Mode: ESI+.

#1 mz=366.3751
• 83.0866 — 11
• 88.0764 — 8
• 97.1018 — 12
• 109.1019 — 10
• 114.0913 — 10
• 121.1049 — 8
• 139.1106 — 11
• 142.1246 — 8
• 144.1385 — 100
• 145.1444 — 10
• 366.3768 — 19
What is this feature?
Composition C24H48NO+; not identified further. Estimated probability 0.93. Elutes at 621 s.
Peaks: 83.0866 = C6H11+; 88.0764 = C4H10NO+; 97.1018 = C7H13+; 109.1019 = C8H13+; 114.0913 = C6H12NO+; 144.1385 = C8H18NO+; 366.3768 = precursor

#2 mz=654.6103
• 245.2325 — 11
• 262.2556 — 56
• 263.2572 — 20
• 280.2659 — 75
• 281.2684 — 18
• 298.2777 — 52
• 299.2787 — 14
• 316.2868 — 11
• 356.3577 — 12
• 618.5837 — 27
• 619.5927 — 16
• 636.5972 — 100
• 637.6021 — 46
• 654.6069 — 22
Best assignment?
Likely formula C40H79NO5 ([M+H]+, ion C40H80NO5+). Estimated probability 0.99. Elutes at 738 s.
Peaks: 262.2556 = C18H32N+; 280.2659 = C18H34NO+; 316.2868 = C18H38NO3+; 618.5837 = C40H76NO3+; 636.5972 = C40H78NO4+; 654.6069 = precursor

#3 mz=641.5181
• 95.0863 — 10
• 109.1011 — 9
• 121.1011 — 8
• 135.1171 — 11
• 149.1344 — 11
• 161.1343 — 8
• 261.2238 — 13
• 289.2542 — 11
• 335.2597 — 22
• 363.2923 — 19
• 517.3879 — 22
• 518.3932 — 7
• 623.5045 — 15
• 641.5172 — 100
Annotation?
Likely formula C41H68O5 ([M+H]+, ion C41H69O5+). Estimated probability 0.98. Elutes at 603 s.
Peaks: 95.0863 = C7H11+; 109.1011 = C8H13+; 121.1011 = C9H13+; 135.1171 = C10H15+; 261.2238 = C18H29O+; 289.2542 = C20H33O+; 335.2597 = C21H35O3+; 363.2923 = C23H39O3+; 517.3879 = C32H53O5+; 623.5045 = C41H67O4+; 641.5172 = precursor

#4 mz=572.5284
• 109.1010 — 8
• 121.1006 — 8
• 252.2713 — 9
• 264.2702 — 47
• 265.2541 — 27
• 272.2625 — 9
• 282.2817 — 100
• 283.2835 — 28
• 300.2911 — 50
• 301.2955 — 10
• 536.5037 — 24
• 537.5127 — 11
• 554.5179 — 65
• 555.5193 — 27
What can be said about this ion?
Likely formula C34H69NO5 ([M+H]+, ion C34H70NO5+). Estimated probability 0.98. Elutes at 640 s.
Peaks: 109.1010 = C8H13+; 264.2702 = C18H34N+; 265.2541 = C18H33O+; 282.2817 = C18H36NO+; 300.2911 = C18H38NO2+; 536.5037 = C34H66NO3+; 554.5179 = C34H68NO4+

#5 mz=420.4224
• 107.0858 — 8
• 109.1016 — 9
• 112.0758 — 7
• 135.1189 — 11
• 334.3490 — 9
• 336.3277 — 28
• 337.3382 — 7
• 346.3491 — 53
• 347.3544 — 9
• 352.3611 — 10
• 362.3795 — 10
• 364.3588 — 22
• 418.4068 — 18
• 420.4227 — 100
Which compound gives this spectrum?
C28H54NO+ fits the precursor and fragments; [M+H]+ of C28H53NO. Structure not assigned. Elutes at 640 s.
Peaks: 107.0858 = C8H11+; 109.1016 = C8H13+; 112.0758 = C6H10NO+; 334.3490 = C23H44N+; 336.3277 = C22H42NO+; 346.3491 = C24H44N+; 362.3795 = C25H48N+; 364.3588 = C24H46NO+; 420.4227 = precursor

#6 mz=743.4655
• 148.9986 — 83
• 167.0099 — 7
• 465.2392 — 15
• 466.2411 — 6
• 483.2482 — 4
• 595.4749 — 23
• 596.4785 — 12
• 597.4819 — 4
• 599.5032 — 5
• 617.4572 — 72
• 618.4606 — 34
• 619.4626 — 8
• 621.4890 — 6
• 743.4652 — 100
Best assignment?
Likely formula C41H69O8P ([M+Na]+, ion C41H69NaO8P+). Estimated probability 0.97. Elutes at 775 s.
Ranked candidates for C41H69O8P [M+Na]+: 52% CCC=CCC=CCC=CCCCCCCCC(=O)OCC(COP(=O)(O)OCC)OC(=O)CCCCCCCC=CCC=CCC=CCC; 11% CCC=CCC=CCC=CCCCCCCCCCC(=O)OC(COC(=O)CCCCCC=CCC=CCC=CCC)COP(=O)(O)OCC; 37% not listed
Peaks: 148.9986 = C2H7NaO4P+; 483.2482 = C23H41NaO7P+; 596.4785 = C37H65NaO4+•; 621.4890 = C39H66NaO4+; 743.4652 = precursor

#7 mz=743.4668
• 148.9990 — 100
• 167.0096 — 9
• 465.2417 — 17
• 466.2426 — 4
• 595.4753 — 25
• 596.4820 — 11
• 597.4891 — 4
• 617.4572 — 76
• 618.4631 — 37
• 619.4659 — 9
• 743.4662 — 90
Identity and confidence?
Likely formula C41H69O8P ([M+Na]+, ion C41H69NaO8P+). Estimated probability 0.97. Elutes at 741 s.
Ranked candidates for C41H69O8P [M+Na]+: 52% CCC=CCC=CCC=CCCCCCCCC(=O)OCC(COP(=O)(O)OCC)OC(=O)CCCCCCCC=CCC=CCC=CCC; 11% CCC=CCC=CCC=CCCCCCCCCCC(=O)OC(COC(=O)CCCCCC=CCC=CCC=CCC)COP(=O)(O)OCC; 37% not listed
Peaks: 148.9990 = C2H7NaO4P+; 167.0096 = C2H9NaO5P+; 743.4662 = precursor

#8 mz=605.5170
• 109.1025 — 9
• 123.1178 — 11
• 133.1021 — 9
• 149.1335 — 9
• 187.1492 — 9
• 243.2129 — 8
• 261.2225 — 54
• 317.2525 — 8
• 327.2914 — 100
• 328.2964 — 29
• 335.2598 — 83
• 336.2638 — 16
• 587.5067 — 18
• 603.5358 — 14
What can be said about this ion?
Likely formula C38H68O5 ([M+H]+, ion C38H69O5+). Estimated probability 0.99. Elutes at 627 s.
Peaks: 109.1025 = C8H13+; 123.1178 = C9H15+; 133.1021 = C10H13+; 149.1335 = C11H17+; 187.1492 = C14H19+; 243.2129 = C18H27+; 261.2225 = C18H29O+; 327.2914 = C20H39O3+; 335.2598 = C21H35O3+; 587.5067 = C38H67O4+

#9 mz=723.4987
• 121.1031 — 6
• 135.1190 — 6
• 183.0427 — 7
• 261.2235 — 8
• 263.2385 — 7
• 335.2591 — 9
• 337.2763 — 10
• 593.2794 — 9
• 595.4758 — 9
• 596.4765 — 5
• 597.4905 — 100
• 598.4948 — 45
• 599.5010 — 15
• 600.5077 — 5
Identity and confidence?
Likely formula C41H71O8P ([M+H]+, ion C41H72O8P+). Estimated probability 0.99. Elutes at 645 s.
Ranked candidates for C41H71O8P [M+H]+: 47% CCC=CCC=CCC=CCCCCCCCC(=O)OC(COC(=O)CCCCCCCC=CCC=CCCCCC)COP(=O)(O)OCC; 53% not listed
Peaks: 183.0427 = C5H12O5P+; 261.2235 = C18H29O+; 263.2385 = C18H31O+; 335.2591 = C21H35O3+; 337.2763 = C21H37O3+

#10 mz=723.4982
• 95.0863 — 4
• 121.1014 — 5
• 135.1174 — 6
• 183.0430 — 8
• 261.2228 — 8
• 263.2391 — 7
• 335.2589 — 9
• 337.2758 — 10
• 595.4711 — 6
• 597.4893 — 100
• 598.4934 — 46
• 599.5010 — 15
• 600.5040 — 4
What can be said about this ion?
Likely formula C41H71O8P ([M+H]+, ion C41H72O8P+). Estimated probability 0.99. Elutes at 614 s.
Ranked candidates for C41H71O8P [M+H]+: 47% CCC=CCC=CCC=CCCCCCCCC(=O)OC(COC(=O)CCCCCCCC=CCC=CCCCCC)COP(=O)(O)OCC; 53% not listed
Peaks: 95.0863 = C7H11+; 121.1014 = C9H13+; 135.1174 = C10H15+; 183.0430 = C5H12O5P+; 261.2228 = C18H29O+; 263.2391 = C18H31O+; 335.2589 = C21H35O3+; 337.2758 = C21H37O3+

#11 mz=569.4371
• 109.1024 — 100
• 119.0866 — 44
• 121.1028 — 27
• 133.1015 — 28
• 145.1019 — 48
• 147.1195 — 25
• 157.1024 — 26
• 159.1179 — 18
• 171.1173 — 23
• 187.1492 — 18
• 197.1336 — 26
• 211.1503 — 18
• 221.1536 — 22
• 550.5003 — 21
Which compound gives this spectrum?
Likely formula C40H56O2 ([M+H]+, ion C40H57O2+). Estimated probability 0.90. Elutes at 649 s.
Ranked candidates for C40H56O2 [M+H]+: 30% Zeaxanthin, CC(C=CC=C(C)C=CC1=C(C)CC(O)CC1(C)C)=CC=CC=C(C)C=CC=C(C)C=CC1=C(C)CC(O)CC1(C)C; 5% CC(C=CC=C(C)C=CC1=C(C)CCCC1(C)C)=CC=CC=C(C)C=CC=C(C)C1=CC2C(C)(C)CC(O)CC2(C)O1; 4% Cryptocapsin, CC(C=CC=C(C)C=CC(=O)C1(C)CC(O)CC1(C)C)=CC=CC=C(C)C=CC=C(C)C=CC1=C(C)CCCC1(C)C; 61% not listed
Peaks: 109.1024 = C8H13+; 119.0866 = C9H11+; 133.1015 = C10H13+; 145.1019 = C11H13+; 157.1024 = C12H13+; 159.1179 = C12H15+; 171.1173 = C13H15+; 187.1492 = C14H19+; 197.1336 = C15H17+; 211.1503 = C16H19+; 221.1536 = C14H21O2+

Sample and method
Source given for the study: food metagenome
Instrument: maXis
Material: thyme
Method: dilution 1x
Data set: GFOP - subsets - Qemistree
MassIVE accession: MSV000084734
